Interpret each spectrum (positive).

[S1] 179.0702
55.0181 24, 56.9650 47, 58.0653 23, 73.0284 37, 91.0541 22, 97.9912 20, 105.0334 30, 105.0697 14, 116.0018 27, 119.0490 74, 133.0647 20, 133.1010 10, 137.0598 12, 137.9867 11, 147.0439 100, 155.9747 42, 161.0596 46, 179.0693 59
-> Ion C10H11O3+, likely [M+H]+ of C10H10O3; structure open. Confidence 0.96. Retention time: 82 s.
Candidates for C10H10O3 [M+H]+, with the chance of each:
- Coniferyl aldehyde, COc1cc(C=CC=O)ccc1O 16%
- 3-(3-hydroxy-4-methoxyphenyl)prop-2-enal, COc1ccc(C=CC=O)cc1O 5%
- Methyl 4-hydroxycinnamate, COC(=O)C=Cc1ccc(O)cc1 5%
- not listed 74%
Assigned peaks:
- 55.0181 C3H3O+
- 73.0284 C3H5O2+
- 91.0541 C7H7+ loss of C3H4O3
- 105.0334 C7H5O+ loss of C3H6O2
- 105.0697 C8H9+ loss of C2H2O3
- 119.0490 C8H7O+ loss of C2H4O2
- 133.0647 C9H9O+ loss of CH2O2
- 137.0598 C8H9O2+ loss of C2H2O
- 147.0439 C9H7O2+ loss of CH4O
- 161.0596 C10H9O2+ loss of H2O
- 179.0693 C10H11O3+ (precursor)

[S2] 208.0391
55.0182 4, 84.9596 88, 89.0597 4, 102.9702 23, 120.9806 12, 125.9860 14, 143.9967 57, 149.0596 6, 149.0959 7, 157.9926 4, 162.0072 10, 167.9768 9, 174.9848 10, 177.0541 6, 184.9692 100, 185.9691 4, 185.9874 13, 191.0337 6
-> No annotation. Retention time: 83 s.

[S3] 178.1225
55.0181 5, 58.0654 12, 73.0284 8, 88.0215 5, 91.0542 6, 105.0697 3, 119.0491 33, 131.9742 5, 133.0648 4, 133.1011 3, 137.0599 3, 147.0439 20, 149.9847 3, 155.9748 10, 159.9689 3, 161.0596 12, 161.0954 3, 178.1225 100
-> The ion is C11H16NO+. Confidence 0.94. Retention time: 85 s.
Candidates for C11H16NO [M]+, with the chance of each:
- trimethyl(phenacyl)azanium, C[N+](C)(C)CC(=O)c1ccccc1 33%
- not listed 67%
Assigned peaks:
- 55.0181 C3H3O+
- 58.0654 C3H8N+
- 91.0542 C7H7+ loss of C4H9NO
- 105.0697 C8H9+ loss of C3H7NO
- 119.0491 C8H7O+ loss of C3H9N
- 133.0648 C9H9O+ loss of C2H7N
- 133.1011 C10H13+ loss of CH3NO
- 161.0954 C11H13O+ loss of NH3
- 178.1225 C11H16NO+ (precursor)

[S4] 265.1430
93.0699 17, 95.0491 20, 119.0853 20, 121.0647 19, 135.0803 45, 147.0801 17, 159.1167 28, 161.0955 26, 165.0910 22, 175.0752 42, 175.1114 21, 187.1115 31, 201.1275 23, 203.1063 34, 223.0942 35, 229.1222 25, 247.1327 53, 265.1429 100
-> The ion is C15H21O4+. Confidence 1.00. Retention time: 90 s.
Assigned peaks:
- 93.0699 C7H9+
- 95.0491 C6H7O+
- 119.0853 C9H11+
- 121.0647 C8H9O+
- 135.0803 C9H11O+
- 147.0801 C10H11O+
- 159.1167 C12H15+
- 161.0955 C11H13O+
- 165.0910 C10H13O2+
- 175.0752 C11H11O2+ loss of C4H10O2
- 175.1114 C12H15O+ loss of C3H6O3
- 187.1115 C13H15O+ loss of C2H6O3
- 201.1275 C14H17O+ loss of CH2O2 + H2O
- 203.1063 C13H15O2+ loss of C2H6O2
- 229.1222 C15H17O2+ loss of 2 H2O
- 247.1327 C15H19O3+ loss of H2O
- 265.1429 C15H21O4+ (precursor)

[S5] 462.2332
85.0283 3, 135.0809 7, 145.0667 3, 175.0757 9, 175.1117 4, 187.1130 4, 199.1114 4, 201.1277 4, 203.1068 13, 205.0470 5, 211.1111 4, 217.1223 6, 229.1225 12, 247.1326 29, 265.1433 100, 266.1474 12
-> Ion C21H36NO10+, likely [M+NH4]+ of C21H32O10; structure open. Class: Prenol lipids. Confidence 0.97. Retention time: 91 s.
Candidates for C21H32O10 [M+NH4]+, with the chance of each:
- dihydrophaseic acid 4-O-glucoside, CC(C=CC1(O)C2(C)COC1(C)CC(OC1OC(CO)C(O)C(O)C1O)C2)=CC(=O)O 44%
- CC1C2(OC3OC(CO)C(O)C(O)C3O)CC34CC(=O)OC3(CC(O)C4C)C1(C)CO2 11%
- not listed 45%
Assigned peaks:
- 135.0809 C9H11O+
- 175.0757 C11H11O2+
- 199.1114 C14H15O+
- 201.1277 C14H17O+
- 203.1068 C13H15O2+
- 211.1111 C15H15O+
- 217.1223 C14H17O2+
- 229.1225 C15H17O2+
- 247.1326 C15H19O3+
- 265.1433 C15H21O4+

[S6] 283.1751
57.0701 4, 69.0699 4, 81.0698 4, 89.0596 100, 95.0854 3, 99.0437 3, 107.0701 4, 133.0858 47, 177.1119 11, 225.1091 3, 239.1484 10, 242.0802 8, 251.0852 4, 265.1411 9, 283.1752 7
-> [M+H]+ of C12H26O7. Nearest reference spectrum Hexaethylene glycol, OCCOCCOCCOCCOCCOCCO; the fit is partial, so an isomer is as likely. (Organic oxygen compounds / Organooxygen compounds). Retention time: 92 s.
Assigned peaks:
- 89.0596 C4H9O2+
- 133.0858 C6H13O3+
- 177.1119 C8H17O4+
- 239.1484 C10H23O6+ loss of C2H4O
- 283.1752 C12H27O7+ (precursor)

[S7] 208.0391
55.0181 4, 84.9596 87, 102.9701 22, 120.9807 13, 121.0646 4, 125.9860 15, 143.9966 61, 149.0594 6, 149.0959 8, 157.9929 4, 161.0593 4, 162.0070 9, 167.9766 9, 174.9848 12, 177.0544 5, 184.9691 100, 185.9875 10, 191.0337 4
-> No annotation. Retention time: 94 s.

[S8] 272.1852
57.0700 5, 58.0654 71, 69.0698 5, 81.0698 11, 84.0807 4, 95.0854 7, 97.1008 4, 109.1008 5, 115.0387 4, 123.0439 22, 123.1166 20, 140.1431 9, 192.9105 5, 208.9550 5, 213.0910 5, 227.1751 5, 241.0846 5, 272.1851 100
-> Ion C14H26NO4+, likely [M+H]+ of C14H25NO4; structure open. Confidence 0.91. Retention time: 95 s.
Candidates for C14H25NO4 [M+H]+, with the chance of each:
- CC1(C)CC(OC(=O)CCCC(=O)O)CC(C)(C)N1 37%
- COC(=O)CCC(=O)OC1CC(C)(C)NC(C)(C)C1 26%
- CC(CC(=O)OC1CC(C)(C)NC(C)(C)C1)C(=O)O 7%
- not listed 30%
Assigned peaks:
- 57.0700 C4H9+
- 58.0654 C3H8N+
- 69.0698 C5H9+
- 81.0698 C6H9+
- 84.0807 C5H10N+
- 95.0854 C7H11+
- 97.1008 C7H13+
- 109.1008 C8H13+
- 115.0387 C5H7O3+
- 123.0439 C7H7O2+
- 123.1166 C9H15+
- 140.1431 C9H18N+
- 272.1851 C14H26NO4+ (precursor)

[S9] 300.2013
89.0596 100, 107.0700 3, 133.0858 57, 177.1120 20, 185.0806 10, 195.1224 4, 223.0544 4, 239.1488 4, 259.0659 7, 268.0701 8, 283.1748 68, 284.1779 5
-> C12H26O7, seen as [M+NH4]+; assigned to Hexaethylene glycol, OCCOCCOCCOCCOCCOCCO. Class: Organooxygen compounds. Confidence 0.92. Retention time: 98 s.
Candidates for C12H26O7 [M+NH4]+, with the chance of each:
- Hexaethylene glycol, OCCOCCOCCOCCOCCOCCO 92%
- not listed 8%
Assigned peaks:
- 89.0596 C4H9O2+
- 133.0858 C6H13O3+
- 283.1748 C12H27O7+ loss of NH3

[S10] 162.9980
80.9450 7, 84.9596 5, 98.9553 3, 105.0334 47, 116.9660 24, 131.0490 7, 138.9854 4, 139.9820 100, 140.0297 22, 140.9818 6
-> No annotation. Retention time: 98 s.

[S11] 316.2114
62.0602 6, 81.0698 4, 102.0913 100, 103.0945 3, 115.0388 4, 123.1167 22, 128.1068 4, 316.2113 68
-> Ion C16H30NO5+, likely [M+H]+ of C16H29NO5; structure open. Class: Fatty Acyls. Confidence 0.91. Retention time: 125 s.
Candidates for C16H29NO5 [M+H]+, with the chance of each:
- COC(=O)CCC(=O)OCCN1C(C)(C)CC(O)CC1(C)C 11%
- CC1(C)CC(OC(=O)CCCC(=O)O)CC(C)(C)N1CCO (in silico) 3%
- COC(=O)CCC(=O)OC1CC(C)(C)N(CCO)C(C)(C)C1 (in silico) 3%
- not listed 83%
Assigned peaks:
- 62.0602 C2H8NO+
- 81.0698 C6H9+
- 102.0913 C5H12NO+
- 123.1167 C9H15+
- 316.2113 C16H30NO5+ (precursor)

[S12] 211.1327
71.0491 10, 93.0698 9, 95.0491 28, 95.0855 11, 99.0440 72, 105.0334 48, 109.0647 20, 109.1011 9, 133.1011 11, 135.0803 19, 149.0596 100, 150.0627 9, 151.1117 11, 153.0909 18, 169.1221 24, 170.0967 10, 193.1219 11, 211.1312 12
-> The ion is C12H19O3+. Confidence 1.00. Retention time: 130 s.
Assigned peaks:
- 71.0491 C4H7O+
- 93.0698 C7H9+
- 95.0491 C6H7O+
- 95.0855 C7H11+
- 99.0440 C5H7O2+
- 105.0334 C7H5O+
- 109.0647 C7H9O+
- 109.1011 C8H13+
- 133.1011 C10H13+ loss of C2H6O3
- 135.0803 C9H11O+ loss of C3H8O2
- 149.0596 C9H9O2+ loss of C3H10O
- 151.1117 C10H15O+ loss of C2H4O2
- 153.0909 C9H13O2+ loss of C3H6O
- 169.1221 C10H17O2+ loss of C2H2O
- 193.1219 C12H17O2+ loss of H2O
- 211.1312 C12H19O3+ (precursor)

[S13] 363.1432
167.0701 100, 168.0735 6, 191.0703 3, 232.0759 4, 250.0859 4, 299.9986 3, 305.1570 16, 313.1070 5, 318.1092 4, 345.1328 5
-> Ion C19H23O7+, likely [M+H]+ of C19H22O7; structure open. Confidence 0.96. Retention time: 133 s.
Assigned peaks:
- 167.0701 C9H11O3+
- 313.1070 C18H17O5+ loss of CH6O2
- 345.1328 C19H21O6+ loss of H2O

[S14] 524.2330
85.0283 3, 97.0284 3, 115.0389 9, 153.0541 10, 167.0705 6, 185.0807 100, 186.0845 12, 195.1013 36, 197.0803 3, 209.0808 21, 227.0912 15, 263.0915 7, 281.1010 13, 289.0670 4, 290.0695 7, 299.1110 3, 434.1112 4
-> Ion C22H38NO13+, likely [M+NH4]+ of C22H34O13; structure open. Class: Organooxygen compounds. Confidence 0.99. Retention time: 137 s.
Assigned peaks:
- 115.0389 C5H7O3+
- 153.0541 C8H9O3+
- 167.0705 C9H11O3+
- 185.0807 C9H13O4+
- 195.1013 C11H15O3+
- 209.0808 C11H13O4+
- 227.0912 C11H15O5+
- 263.0915 C14H15O5+
- 281.1010 C14H17O6+

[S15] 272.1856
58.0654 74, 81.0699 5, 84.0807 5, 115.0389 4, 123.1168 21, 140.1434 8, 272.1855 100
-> The ion is C14H26NO4+. Class: Fatty Acyls. Confidence 1.00. Retention time: 139 s.
Assigned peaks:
- 58.0654 C3H8N+
- 81.0699 C6H9+
- 84.0807 C5H10N+
- 115.0389 C5H7O3+
- 123.1168 C9H15+
- 140.1434 C9H18N+
- 272.1855 C14H26NO4+ (precursor)

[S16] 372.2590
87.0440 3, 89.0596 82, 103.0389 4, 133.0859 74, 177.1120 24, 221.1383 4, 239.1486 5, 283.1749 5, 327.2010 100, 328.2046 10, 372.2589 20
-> Ion C16H38NO8+, likely [M+NH4]+ of C16H34O8; structure open. Class: Organooxygen compounds. Confidence 0.95. Retention time: 144 s.
Candidates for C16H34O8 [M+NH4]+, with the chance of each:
- CCOCCOCCOCCOCCOCCOCCOCCO 20%
- not listed 80%
Assigned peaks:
- 89.0596 C4H9O2+
- 103.0389 C4H7O3+
- 133.0859 C6H13O3+
- 177.1120 C8H17O4+
- 239.1486 C10H23O6+
- 283.1749 C12H27O7+ loss of C4H11NO
- 327.2010 C14H31O8+ loss of C2H7N
- 372.2589 C16H38NO8+ (precursor)

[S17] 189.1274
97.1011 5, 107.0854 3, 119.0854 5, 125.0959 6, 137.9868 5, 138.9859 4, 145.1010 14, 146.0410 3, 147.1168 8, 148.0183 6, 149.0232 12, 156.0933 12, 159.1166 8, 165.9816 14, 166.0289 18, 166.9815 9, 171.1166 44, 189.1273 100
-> The ion is C13H17O+. Confidence 0.99. Retention time: 145 s.
Assigned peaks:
- 97.1011 C7H13+ loss of C6H4O
- 107.0854 C8H11+ loss of C5H6O
- 119.0854 C9H11+ loss of C4H6O
- 125.0959 C8H13O+ loss of C5H4
- 145.1010 C11H13+ loss of C2H4O
- 147.1168 C11H15+ loss of C2H2O
- 156.0933 C12H12+•
- 159.1166 C12H15+ loss of CH2O
- 171.1166 C13H15+ loss of H2O
- 189.1273 C13H17O+ (precursor)

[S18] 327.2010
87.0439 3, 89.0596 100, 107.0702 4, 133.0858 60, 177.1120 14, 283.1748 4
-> The ion is C14H31O8+. Class: Organooxygen compounds. Confidence 1.00. Retention time: 145 s.
Assigned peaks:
- 89.0596 C4H9O2+
- 133.0858 C6H13O3+
- 177.1120 C8H17O4+
- 283.1748 C12H27O7+ loss of C2H4O

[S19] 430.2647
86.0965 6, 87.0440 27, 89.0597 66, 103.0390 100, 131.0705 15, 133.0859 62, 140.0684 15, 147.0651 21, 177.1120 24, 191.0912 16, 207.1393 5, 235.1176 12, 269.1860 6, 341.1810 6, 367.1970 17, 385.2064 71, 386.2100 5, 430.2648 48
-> Ion C18H40NO10+, likely [M+NH4]+ of C18H36O10; structure open. Confidence 0.93. Retention time: 156 s.
Candidates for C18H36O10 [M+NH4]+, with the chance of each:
- CCOC(=O)COCCOCCOCCOCCOCCOCCOCCO 35%
- COC(=O)CCOCCOCCOCCOCCOCCOCCOCCO 13%
- not listed 52%
Assigned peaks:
- 87.0440 C4H7O2+
- 89.0597 C4H9O2+
- 103.0390 C4H7O3+
- 131.0705 C6H11O3+
- 133.0859 C6H13O3+
- 147.0651 C6H11O4+
- 177.1120 C8H17O4+
- 191.0912 C8H15O5+
- 235.1176 C10H19O6+
- 341.1810 C14H29O9+ loss of C4H11NO
- 367.1970 C16H31O9+ loss of C2H9NO
- 385.2064 C16H33O10+ loss of C2H7N
- 430.2648 C18H40NO10+ (precursor)

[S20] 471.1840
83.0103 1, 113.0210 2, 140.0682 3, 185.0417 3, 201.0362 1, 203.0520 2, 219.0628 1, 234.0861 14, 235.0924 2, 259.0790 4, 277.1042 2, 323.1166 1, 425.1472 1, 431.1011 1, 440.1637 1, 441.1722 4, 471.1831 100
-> Ion C20H32NaO11+, likely [M+Na]+ of C20H32O11; structure open. Class: Benzene and substituted derivatives. Confidence 0.97. Retention time: 156 s.
Candidates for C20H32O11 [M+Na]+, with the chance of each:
- COc1cc(CCCO)cc(OC)c1OC(CO)COC1OC(CO)C(O)C(O)C1O (in silico) 19%
- COc1cc(OC(CO)COC2OC(CO)C(O)C(O)C2O)c(OC)cc1CCCO 13%
- not listed 68%
Assigned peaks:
- 83.0103 C2H4NaO2+
- 113.0210 C3H6NaO3+
- 185.0417 C6H10NaO5+
- 201.0362 C6H10NaO6+
- 203.0520 C6H12NaO6+
- 219.0628 C10H12NaO4+
- 234.0861 C11H15NaO4+•
- 259.0790 C9H16NaO7+
- 277.1042 C13H18NaO5+
- 440.1637 C19H29NaO10+•
- 441.1722 C19H30NaO10+ loss of CH2O
- 471.1831 C20H32NaO11+ (precursor)

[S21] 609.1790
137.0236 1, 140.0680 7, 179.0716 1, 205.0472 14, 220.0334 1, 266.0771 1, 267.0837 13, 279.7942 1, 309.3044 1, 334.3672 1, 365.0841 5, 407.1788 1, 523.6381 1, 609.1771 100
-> Ion C26H34NaO15+, likely [M+Na]+ of C26H34O15; structure open. Class: Tannins. Confidence 0.93. Retention time: 159 s.
Candidates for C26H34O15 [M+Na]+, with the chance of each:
- COc1cc(C(=O)OCC2OC(OC(CO)C(O)c3cc(OC)c(O)c(OC)c3)C(O)C(O)C2O)cc(OC)c1O 22%
- COc1cc(C(=O)OCC2OC(Oc3c(OC)cc(C(O)C(O)CO)cc3OC)C(O)C(O)C2O)cc(OC)c1O (in silico) 15%
- not listed 63%
Assigned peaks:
- 137.0236 C7H5O3+
- 205.0472 C9H10NaO4+
- 267.0837 C11H16NaO6+
- 365.0841 C15H18NaO9+
- 609.1771 C26H34NaO15+ (precursor)

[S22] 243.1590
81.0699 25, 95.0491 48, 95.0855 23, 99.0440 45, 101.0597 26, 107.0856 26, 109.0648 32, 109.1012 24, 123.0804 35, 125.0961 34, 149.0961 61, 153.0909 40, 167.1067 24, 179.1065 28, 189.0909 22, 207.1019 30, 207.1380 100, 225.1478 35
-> Ion C13H23O4+, likely [M+H]+ of C13H22O4; structure open. Confidence 0.91. Retention time: 161 s.
Assigned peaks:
- 81.0699 C6H9+
- 95.0491 C6H7O+
- 95.0855 C7H11+
- 99.0440 C5H7O2+
- 101.0597 C5H9O2+
- 107.0856 C8H11+
- 109.0648 C7H9O+
- 109.1012 C8H13+
- 123.0804 C8H11O+
- 125.0961 C8H13O+
- 149.0961 C10H13O+ loss of C3H10O3
- 153.0909 C9H13O2+ loss of C4H10O2
- 167.1067 C10H15O2+ loss of C3H8O2
- 179.1065 C11H15O2+ loss of C2H8O2
- 207.1380 C13H19O2+ loss of 2 H2O
- 225.1478 C13H21O3+ loss of H2O

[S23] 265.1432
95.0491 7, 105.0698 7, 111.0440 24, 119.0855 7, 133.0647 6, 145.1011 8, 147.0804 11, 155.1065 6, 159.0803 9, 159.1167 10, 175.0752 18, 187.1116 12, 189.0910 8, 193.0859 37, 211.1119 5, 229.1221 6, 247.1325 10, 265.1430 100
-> The ion is C15H21O4+. Confidence 1.00. Retention time: 161 s.
Assigned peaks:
- 95.0491 C6H7O+
- 105.0698 C8H9+
- 111.0440 C6H7O2+
- 119.0855 C9H11+
- 133.0647 C9H9O+
- 145.1011 C11H13+
- 147.0804 C10H11O+
- 155.1065 C9H15O2+
- 159.0803 C11H11O+
- 159.1167 C12H15+
- 175.0752 C11H11O2+ loss of C4H10O2
- 187.1116 C13H15O+ loss of C2H6O3
- 189.0910 C12H13O2+ loss of C3H8O2
- 193.0859 C11H13O3+ loss of C4H8O
- 211.1119 C15H15O+ loss of 3 H2O
- 229.1221 C15H17O2+ loss of 2 H2O
- 247.1325 C15H19O3+ loss of H2O
- 265.1430 C15H21O4+ (precursor)

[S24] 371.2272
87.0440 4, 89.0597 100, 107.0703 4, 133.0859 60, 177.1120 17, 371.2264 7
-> C16H34O9, seen as [M+H]+; assigned to Octaethylene glycol, OCCOCCOCCOCCOCCOCCOCCOCCO. Class: Organooxygen compounds. Confidence 0.92. Retention time: 162 s.
Candidates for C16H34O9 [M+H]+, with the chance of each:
- Octaethylene glycol, OCCOCCOCCOCCOCCOCCOCCOCCO 92%
- not listed 8%
Assigned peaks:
- 87.0440 C4H7O2+
- 89.0597 C4H9O2+
- 133.0859 C6H13O3+
- 177.1120 C8H17O4+
- 371.2264 C16H35O9+ (precursor)

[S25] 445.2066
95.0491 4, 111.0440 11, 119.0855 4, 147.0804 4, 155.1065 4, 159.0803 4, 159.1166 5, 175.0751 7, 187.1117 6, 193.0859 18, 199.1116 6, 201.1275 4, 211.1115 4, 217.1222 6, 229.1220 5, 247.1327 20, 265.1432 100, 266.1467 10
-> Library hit: CC(C=CC1(O)C2(C)COC1(C)CC(OC1OC(CO)C(O)C(O)C1O)C2)=CC(=O)O; C21H32O10; [M+H]+. Regioisomers cannot be ruled out by MS2. Compound class: Lipids and lipid-like molecules / Prenol lipids. Retention time: 162 s.
Assigned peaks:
- 95.0491 C6H7O+
- 111.0440 C6H7O2+
- 119.0855 C9H11+
- 147.0804 C10H11O+
- 159.0803 C11H11O+
- 159.1166 C12H15+
- 175.0751 C11H11O2+
- 187.1117 C13H15O+
- 193.0859 C11H13O3+
- 199.1116 C14H15O+
- 201.1275 C14H17O+
- 211.1115 C15H15O+
- 217.1222 C14H17O2+
- 229.1220 C15H17O2+
- 247.1327 C15H19O3+
- 265.1432 C15H21O4+

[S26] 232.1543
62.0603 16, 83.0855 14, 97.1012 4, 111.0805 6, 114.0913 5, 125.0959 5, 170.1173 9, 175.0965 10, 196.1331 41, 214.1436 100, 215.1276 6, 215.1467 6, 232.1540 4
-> The ion is C11H22NO4+. Confidence 1.00. Retention time: 163 s.
Assigned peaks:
- 62.0603 C2H8NO+
- 83.0855 C6H11+
- 97.1012 C7H13+
- 111.0805 C7H11O+
- 114.0913 C6H12NO+
- 125.0959 C8H13O+
- 170.1173 C9H16NO2+ loss of C2H6O2
- 175.0965 C8H15O4+ loss of C3H7N
- 196.1331 C11H18NO2+ loss of 2 H2O
- 214.1436 C11H20NO3+ loss of H2O
- 215.1276 C11H19O4+ loss of NH3
- 232.1540 C11H22NO4+ (precursor)

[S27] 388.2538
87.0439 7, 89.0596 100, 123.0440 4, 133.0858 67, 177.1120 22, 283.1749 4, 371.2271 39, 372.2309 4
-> C16H34O9, seen as [M+NH4]+; assigned to Octaethylene glycol, OCCOCCOCCOCCOCCOCCOCCOCCO. Class: Organooxygen compounds. Confidence 0.91. Retention time: 164 s.
Candidates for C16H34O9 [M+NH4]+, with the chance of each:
- Octaethylene glycol, OCCOCCOCCOCCOCCOCCOCCOCCO 91%
- not listed 9%
Assigned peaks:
- 87.0439 C4H7O2+
- 89.0596 C4H9O2+
- 133.0858 C6H13O3+
- 177.1120 C8H17O4+
- 283.1749 C12H27O7+
- 371.2271 C16H35O9+ loss of NH3

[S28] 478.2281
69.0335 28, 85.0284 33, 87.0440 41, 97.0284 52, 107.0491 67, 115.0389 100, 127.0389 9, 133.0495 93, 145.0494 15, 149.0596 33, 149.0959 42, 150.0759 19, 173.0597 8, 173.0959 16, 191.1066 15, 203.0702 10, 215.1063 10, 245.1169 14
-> Level 2: C21H32O11 | [M+NH4]+ | CC(CCc1ccc(O)cc1)OC1OC(COC2OCC(O)(CO)C2O)C(O)C(O)C1O Regioisomers cannot be ruled out by MS2. (Lipids and lipid-like molecules > Fatty Acyls). Retention time: 166 s.
Assigned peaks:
- 69.0335 C4H5O+
- 85.0284 C4H5O2+
- 87.0440 C4H7O2+
- 97.0284 C5H5O2+
- 107.0491 C7H7O+
- 115.0389 C5H7O3+
- 127.0389 C6H7O3+
- 133.0495 C5H9O4+
- 145.0494 C6H9O4+
- 149.0596 C9H9O2+
- 149.0959 C10H13O+
- 150.0759 C5H12NO4+
- 173.0597 C11H9O2+
- 173.0959 C12H13O+
- 191.1066 C12H15O2+
- 203.0702 C12H11O3+
- 215.1063 C14H15O2+
- 245.1169 C15H17O3+

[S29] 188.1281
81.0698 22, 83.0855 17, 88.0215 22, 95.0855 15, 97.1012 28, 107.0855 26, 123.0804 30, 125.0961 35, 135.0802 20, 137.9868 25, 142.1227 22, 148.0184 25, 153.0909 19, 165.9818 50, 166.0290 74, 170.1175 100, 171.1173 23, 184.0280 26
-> The ion is C9H18NO3+. Confidence 1.00. Retention time: 168 s.
Assigned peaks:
- 81.0698 C6H9+
- 83.0855 C6H11+
- 95.0855 C7H11+ loss of C2H7NO3
- 97.1012 C7H13+ loss of C2H5NO3
- 107.0855 C8H11+ loss of CH7NO3
- 123.0804 C8H11O+ loss of CH7NO2
- 125.0961 C8H13O+ loss of CH5NO2
- 135.0802 C9H11O+ loss of 2 H2O + NH3
- 142.1227 C8H16NO+ loss of CH2O2
- 153.0909 C9H13O2+ loss of H2O + NH3
- 170.1175 C9H16NO2+ loss of H2O

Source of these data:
Source given for the study: built environment
Instrument: Q Exactive
Surface location: 1st floor directory by grand staircase
Extract: 50% ethanol
Method: C18 positive ESI Q Exactive Plus
Material: plastic surface swab
Setting: research building
Dataset: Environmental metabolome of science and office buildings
Tags: built environment
